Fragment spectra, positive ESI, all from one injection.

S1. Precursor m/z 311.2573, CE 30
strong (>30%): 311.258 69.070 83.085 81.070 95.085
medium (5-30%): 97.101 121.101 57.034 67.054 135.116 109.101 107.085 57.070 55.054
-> Ion formula C19H35O3+; adduct and structure open. Likely class: Glycerolipids. Possibly formed in the source. It comes off at 20.0 min.
Peak formulas, by exact mass: m/z 311.258 precursor; m/z 135.116 C10H15+; m/z 121.101 C9H13+; m/z 109.101 C8H13+; m/z 107.085 C8H11+; m/z 97.101 C7H13+; m/z 95.085 C7H11+; m/z 83.085 C6H11+; m/z 81.070 C6H9+; m/z 69.070 C5H9+; m/z 67.054 C5H7+; m/z 57.070 C4H9+; m/z 57.034 C3H5O+; m/z 55.054 C4H7+

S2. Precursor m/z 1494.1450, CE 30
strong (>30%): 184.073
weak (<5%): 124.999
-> Not annotated. It comes off at 20.0 min.

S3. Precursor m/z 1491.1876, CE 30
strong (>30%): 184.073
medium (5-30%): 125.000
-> No confident match or formula. It comes off at 20.0 min.

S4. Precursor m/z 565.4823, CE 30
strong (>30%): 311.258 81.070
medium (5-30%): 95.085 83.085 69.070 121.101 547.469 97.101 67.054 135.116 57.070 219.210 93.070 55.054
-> Ion formula C35H65O5+; adduct and structure open. It comes off at 20.1 min.
Peak formulas, by exact mass: m/z 547.469 C35H63O4+ loss of H2O; m/z 311.258 C19H35O3+; m/z 219.210 C16H27+; m/z 135.116 C10H15+; m/z 121.101 C9H13+; m/z 97.101 C7H13+; m/z 95.085 C7H11+; m/z 93.070 C7H9+; m/z 83.085 C6H11+; m/z 81.070 C6H9+; m/z 69.070 C5H9+; m/z 67.054 C5H7+; m/z 57.070 C4H9+; m/z 55.054 C4H7+

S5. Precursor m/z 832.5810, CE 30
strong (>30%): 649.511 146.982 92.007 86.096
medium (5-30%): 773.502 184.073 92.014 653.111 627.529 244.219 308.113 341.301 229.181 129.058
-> Likely formula C46H84NO8P ([M+Na]+, ion C46H84NNaO8P+). Likely class: Glycerophospholipids. It comes off at 20.1 min.
Peak formulas, by exact mass: m/z 627.529 C39H72NaO4+; m/z 146.982 C2H5NaO4P+; m/z 129.058 C9H7N+•; m/z 86.096 C5H12N+

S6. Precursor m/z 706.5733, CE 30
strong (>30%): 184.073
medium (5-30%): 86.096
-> Lipid: PC O-31:0 (C39H80NO7P, [M+H]+). Only the total of carbons and double bonds is known. It comes off at 20.1 min.
Peak formulas, by exact mass: m/z 184.073 C5H15NO4P+; m/z 86.096 C5H12N+

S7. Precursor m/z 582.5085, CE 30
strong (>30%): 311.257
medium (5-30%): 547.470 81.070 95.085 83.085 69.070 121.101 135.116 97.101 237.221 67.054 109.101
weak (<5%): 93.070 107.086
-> DG 16:1_16:1, C35H64O5, [M+NH4]+; diacylglycerol by its class-specific fragments. It comes off at 20.1 min.
Peak formulas, by exact mass: m/z 547.470 C35H63O4+ loss of H2O + NH3; m/z 311.257 C19H35O3+; m/z 237.221 C16H29O+; m/z 135.116 C10H15+; m/z 121.101 C9H13+; m/z 109.101 C8H13+; m/z 107.086 C8H11+; m/z 97.101 C7H13+; m/z 95.085 C7H11+; m/z 93.070 C7H9+; m/z 83.085 C6H11+; m/z 81.070 C6H9+; m/z 69.070 C5H9+; m/z 67.054 C5H7+

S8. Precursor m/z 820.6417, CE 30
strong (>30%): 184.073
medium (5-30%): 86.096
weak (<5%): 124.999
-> Not annotated. It comes off at 20.1 min.

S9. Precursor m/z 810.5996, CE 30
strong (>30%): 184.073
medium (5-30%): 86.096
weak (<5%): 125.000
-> Likely formula C46H84NO8P ([M+H]+, ion C46H85NO8P+). Likely class: Glycerophospholipids. It comes off at 20.1 min.
Peak formulas, by exact mass: m/z 184.073 C5H15NO4P+; m/z 86.096 C5H12N+

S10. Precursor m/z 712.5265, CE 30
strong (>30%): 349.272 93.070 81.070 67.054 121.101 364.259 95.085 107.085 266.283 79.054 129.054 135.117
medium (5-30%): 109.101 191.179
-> Ion formula C40H75NO7P+; adduct and structure open. It comes off at 20.1 min.
Peak formulas, by exact mass: m/z 364.259 C18H39NO4P+; m/z 349.272 C22H37O3+; m/z 266.283 C18H36N+; m/z 191.179 C14H23+; m/z 135.117 C10H15+; m/z 129.054 C6H9O3+; m/z 121.101 C9H13+; m/z 109.101 C8H13+; m/z 107.085 C8H11+; m/z 95.085 C7H11+; m/z 93.070 C7H9+; m/z 81.070 C6H9+; m/z 79.054 C6H7+; m/z 67.054 C5H7+

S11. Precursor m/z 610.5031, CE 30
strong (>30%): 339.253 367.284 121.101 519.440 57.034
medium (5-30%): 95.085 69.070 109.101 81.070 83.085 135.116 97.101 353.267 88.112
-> Ion formula C36H68NO6+; adduct and structure open. Likely class: Glycerolipids. It comes off at 20.2 min.
Peak formulas, by exact mass: m/z 519.440 C33H59O4+ loss of C3H9NO2; m/z 367.284 C22H39O4+; m/z 353.267 C21H37O4+; m/z 339.253 C20H35O4+; m/z 135.116 C10H15+; m/z 121.101 C9H13+; m/z 109.101 C8H13+; m/z 97.101 C7H13+; m/z 95.085 C7H11+; m/z 83.085 C6H11+; m/z 81.070 C6H9+; m/z 69.070 C5H9+; m/z 57.034 C3H5O+

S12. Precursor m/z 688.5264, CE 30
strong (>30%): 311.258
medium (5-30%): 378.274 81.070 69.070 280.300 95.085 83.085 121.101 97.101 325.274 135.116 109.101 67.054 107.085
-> Likely formula C38H74NO7P ([M+H]+, ion C38H75NO7P+). It comes off at 20.2 min.
Peak formulas, by exact mass: m/z 378.274 C19H41NO4P+; m/z 325.274 C20H37O3+; m/z 311.258 C19H35O3+; m/z 280.300 C19H38N+; m/z 135.116 C10H15+; m/z 121.101 C9H13+; m/z 109.101 C8H13+; m/z 107.085 C8H11+; m/z 97.101 C7H13+; m/z 95.085 C7H11+; m/z 83.085 C6H11+; m/z 81.070 C6H9+; m/z 69.070 C5H9+; m/z 67.054 C5H7+

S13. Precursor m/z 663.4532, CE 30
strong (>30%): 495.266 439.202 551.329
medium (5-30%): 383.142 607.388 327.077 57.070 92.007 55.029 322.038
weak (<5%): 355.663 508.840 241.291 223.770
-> No confident match or formula. It comes off at 20.2 min.

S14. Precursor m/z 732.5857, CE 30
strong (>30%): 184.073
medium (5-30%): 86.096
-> Likely formula C41H82NO7P ([M+H]+, ion C41H83NO7P+). Likely class: Glycerophospholipids. It comes off at 20.2 min.
Peak formulas, by exact mass: m/z 184.073 C5H15NO4P+; m/z 86.096 C5H12N+

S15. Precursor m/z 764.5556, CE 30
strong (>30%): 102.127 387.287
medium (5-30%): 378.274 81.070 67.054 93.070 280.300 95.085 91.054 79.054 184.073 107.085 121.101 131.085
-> Ion formula C42H80NNaO7P+; adduct and structure open. This ion alone may not settle the call. It comes off at 20.2 min.
Peak formulas, by exact mass: m/z 280.300 C19H38N+; m/z 131.085 C10H11+; m/z 121.101 C9H13+; m/z 107.085 C8H11+; m/z 102.127 C6H16N+; m/z 95.085 C7H11+; m/z 93.070 C7H9+; m/z 91.054 C7H7+; m/z 81.070 C6H9+; m/z 79.054 C6H7+; m/z 67.054 C5H7+

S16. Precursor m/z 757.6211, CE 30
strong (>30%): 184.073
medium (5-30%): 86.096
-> sphingomyelin; SM 38:2;O2; C43H85N2O6P; [M+H]+. It comes off at 20.2 min.
Peak formulas, by exact mass: m/z 184.073 C5H15NO4P+; m/z 86.096 C5H12N+

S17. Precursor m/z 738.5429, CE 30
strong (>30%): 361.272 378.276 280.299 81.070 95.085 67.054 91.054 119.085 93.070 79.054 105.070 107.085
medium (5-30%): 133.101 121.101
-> Ion formula C42H77NO7P+; adduct and structure open. Likely class: Glycerophospholipids. It comes off at 20.2 min.
Peak formulas, by exact mass: m/z 378.276 C19H41NO4P+; m/z 361.272 C23H37O3+; m/z 280.299 C19H38N+; m/z 133.101 C10H13+; m/z 121.101 C9H13+; m/z 119.085 C9H11+; m/z 107.085 C8H11+; m/z 105.070 C8H9+; m/z 95.085 C7H11+; m/z 93.070 C7H9+; m/z 91.054 C7H7+; m/z 81.070 C6H9+; m/z 79.054 C6H7+; m/z 67.054 C5H7+

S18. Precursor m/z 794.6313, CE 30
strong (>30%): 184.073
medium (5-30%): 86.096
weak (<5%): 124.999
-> Not annotated. It comes off at 20.2 min.

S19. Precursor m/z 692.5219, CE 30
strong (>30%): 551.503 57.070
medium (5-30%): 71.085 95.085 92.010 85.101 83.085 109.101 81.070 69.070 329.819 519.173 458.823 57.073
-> phosphatidylethanolamine; PE 32:0; C37H74NO8P; [M+H]+. Sum composition; the individual chains are not resolved. It comes off at 20.2 min.
Peak formulas, by exact mass: m/z 551.503 C35H67O4+; m/z 109.101 C8H13+; m/z 95.085 C7H11+; m/z 85.101 C6H13+; m/z 83.085 C6H11+; m/z 81.070 C6H9+; m/z 71.085 C5H11+; m/z 69.070 C5H9+; m/z 57.070 C4H9+

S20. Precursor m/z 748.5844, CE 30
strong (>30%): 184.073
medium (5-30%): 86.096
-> Likely formula C41H82NO8P ([M+H]+, ion C41H83NO8P+). Likely class: Glycerophospholipids. It comes off at 20.2 min.
Peak formulas, by exact mass: m/z 184.073 C5H15NO4P+; m/z 86.096 C5H12N+

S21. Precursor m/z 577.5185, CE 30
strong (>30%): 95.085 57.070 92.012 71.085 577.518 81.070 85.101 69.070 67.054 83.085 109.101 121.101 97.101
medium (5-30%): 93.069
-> Tentative composition C37H69O4+. It comes off at 20.3 min.
Peak formulas, by exact mass: m/z 577.518 precursor; m/z 121.101 C9H13+; m/z 109.101 C8H13+; m/z 97.101 C7H13+; m/z 95.085 C7H11+; m/z 93.069 C7H9+; m/z 85.101 C6H13+; m/z 83.085 C6H11+; m/z 81.070 C6H9+; m/z 71.085 C5H11+; m/z 69.070 C5H9+; m/z 67.054 C5H7+; m/z 57.070 C4H9+

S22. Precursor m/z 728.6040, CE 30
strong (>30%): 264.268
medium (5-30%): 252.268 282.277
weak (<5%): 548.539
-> hexosylceramide; HexCer 18:1;O2/18:0; C42H81NO8; [M+H]+. Double-bond positions are not determined. It comes off at 20.3 min.
Peak formulas, by exact mass: m/z 264.268 C18H34N+; m/z 252.268 C17H34N+

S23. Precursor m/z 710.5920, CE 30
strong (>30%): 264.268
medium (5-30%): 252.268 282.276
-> Likely formula C42H81NO8 ([M+H-H2O]+, ion C42H80NO7+). Likely class: Sphingolipids. It comes off at 20.3 min.
Peak formulas, by exact mass: m/z 264.268 C18H34N+; m/z 252.268 C17H34N+

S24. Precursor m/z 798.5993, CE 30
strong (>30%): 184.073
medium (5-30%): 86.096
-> Tentative composition C45H85NO8P+. It comes off at 20.3 min.
Peak formulas, by exact mass: m/z 184.073 C5H15NO4P+; m/z 86.096 C5H12N+

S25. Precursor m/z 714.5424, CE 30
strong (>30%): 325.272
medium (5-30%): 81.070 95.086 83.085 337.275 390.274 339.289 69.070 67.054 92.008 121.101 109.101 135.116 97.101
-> Likely formula C40H76NO7P ([M+H]+, ion C40H77NO7P+). Likely class: Glycerophospholipids. It comes off at 20.3 min.
Peak formulas, by exact mass: m/z 390.274 C24H38O4+•; m/z 339.289 C21H39O3+; m/z 337.275 C24H35N+•; m/z 325.272 C20H37O3+; m/z 135.116 C10H15+; m/z 121.101 C9H13+; m/z 109.101 C8H13+; m/z 97.101 C7H13+; m/z 95.086 C7H11+; m/z 83.085 C6H11+; m/z 81.070 C6H9+; m/z 69.070 C5H9+; m/z 67.054 C5H7+

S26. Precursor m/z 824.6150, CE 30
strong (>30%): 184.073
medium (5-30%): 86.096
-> Likely formula C47H86NO8P ([M+H]+, ion C47H87NO8P+). Likely class: Glycerophospholipids. It comes off at 20.3 min.
Peak formulas, by exact mass: m/z 184.073 C5H15NO4P+; m/z 86.096 C5H12N+

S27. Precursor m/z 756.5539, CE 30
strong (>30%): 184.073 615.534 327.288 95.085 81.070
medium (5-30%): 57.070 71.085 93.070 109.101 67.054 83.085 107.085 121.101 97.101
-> Ion formula C42H79NO8P+; adduct and structure open. Likely class: Glycerophospholipids. It comes off at 20.3 min.
Peak formulas, by exact mass: m/z 615.534 C40H71O4+; m/z 327.288 C20H39O3+; m/z 184.073 C5H15NO4P+; m/z 121.101 C9H13+; m/z 109.101 C8H13+; m/z 107.085 C8H11+; m/z 97.101 C7H13+; m/z 95.085 C7H11+; m/z 93.070 C7H9+; m/z 83.085 C6H11+; m/z 81.070 C6H9+; m/z 71.085 C5H11+; m/z 67.054 C5H7+; m/z 57.070 C4H9+

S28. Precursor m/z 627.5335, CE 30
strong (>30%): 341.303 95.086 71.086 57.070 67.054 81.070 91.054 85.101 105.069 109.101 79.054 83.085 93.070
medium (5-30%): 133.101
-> Tentative composition C41H71O4+. It comes off at 20.3 min.
Peak formulas, by exact mass: m/z 341.303 C21H41O3+; m/z 133.101 C10H13+; m/z 109.101 C8H13+; m/z 105.069 C8H9+; m/z 95.086 C7H11+; m/z 93.070 C7H9+; m/z 91.054 C7H7+; m/z 85.101 C6H13+; m/z 83.085 C6H11+; m/z 81.070 C6H9+; m/z 79.054 C6H7+; m/z 71.086 C5H11+; m/z 67.054 C5H7+; m/z 57.070 C4H9+

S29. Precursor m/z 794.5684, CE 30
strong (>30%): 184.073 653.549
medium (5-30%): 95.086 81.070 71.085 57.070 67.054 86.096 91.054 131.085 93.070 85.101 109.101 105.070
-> Ion formula C45H81NO8P+; adduct and structure open. Likely class: Glycerophospholipids. It comes off at 20.3 min.
Peak formulas, by exact mass: m/z 653.549 C43H73O4+; m/z 184.073 C5H15NO4P+; m/z 131.085 C10H11+; m/z 109.101 C8H13+; m/z 105.070 C8H9+; m/z 95.086 C7H11+; m/z 93.070 C7H9+; m/z 91.054 C7H7+; m/z 86.096 C5H12N+; m/z 85.101 C6H13+; m/z 81.070 C6H9+; m/z 71.085 C5H11+; m/z 67.054 C5H7+; m/z 57.070 C4H9+

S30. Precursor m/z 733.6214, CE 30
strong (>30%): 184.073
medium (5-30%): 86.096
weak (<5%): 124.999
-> Level 3: SM 36:0;O2 | C41H85N2O6P | [M+H]+. Sum composition; the individual chains are not resolved. It comes off at 20.4 min.
Peak formulas, by exact mass: m/z 184.073 C5H15NO4P+; m/z 86.096 C5H12N+

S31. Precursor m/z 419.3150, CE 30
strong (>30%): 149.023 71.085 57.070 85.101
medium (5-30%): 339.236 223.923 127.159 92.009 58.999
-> Ion formula C26H43O4+; adduct and structure open. It comes off at 20.4 min.
Peak formulas, by exact mass: m/z 149.023 C8H5O3+; m/z 85.101 C6H13+; m/z 71.085 C5H11+; m/z 57.070 C4H9+

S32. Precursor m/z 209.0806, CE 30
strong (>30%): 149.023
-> Likely formula C11H12O4 ([M+H]+, ion C11H13O4+). Likely class: Benzene and substituted derivatives. It comes off at 20.4 min.
Structure candidates for C11H12O4 [M+H]+, most likely first: 2-propoxycarbonylbenzoic acid, CCCOC(=O)c1ccccc1C(=O)O: 0.27; something else: 0.73
Peak formulas, by exact mass: m/z 149.023 C8H5O3+ loss of C3H8O

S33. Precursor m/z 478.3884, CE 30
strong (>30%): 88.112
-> Ion formula C29H52NO4+; adduct and structure open. Likely class: Steroids and steroid derivatives. It comes off at 20.4 min.
Peak formulas, by exact mass: m/z 88.112 C5H14N+

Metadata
Species: Mus musculus
MS platform: Thermo Q Exactive Orbitrap
Preparation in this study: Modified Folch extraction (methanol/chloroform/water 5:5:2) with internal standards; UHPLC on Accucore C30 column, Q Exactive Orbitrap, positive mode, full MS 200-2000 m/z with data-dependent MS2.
This injection: genotype: wild type; time: 96 h; strain: 3T3-L1; dose: 100 uM; treatment: branched-chain fatty acid mix (iso-FA 16:0, iso-FA 17:0, anteiso-FA 17:0); material: differentiated adipocytes (cultured cells)
Project: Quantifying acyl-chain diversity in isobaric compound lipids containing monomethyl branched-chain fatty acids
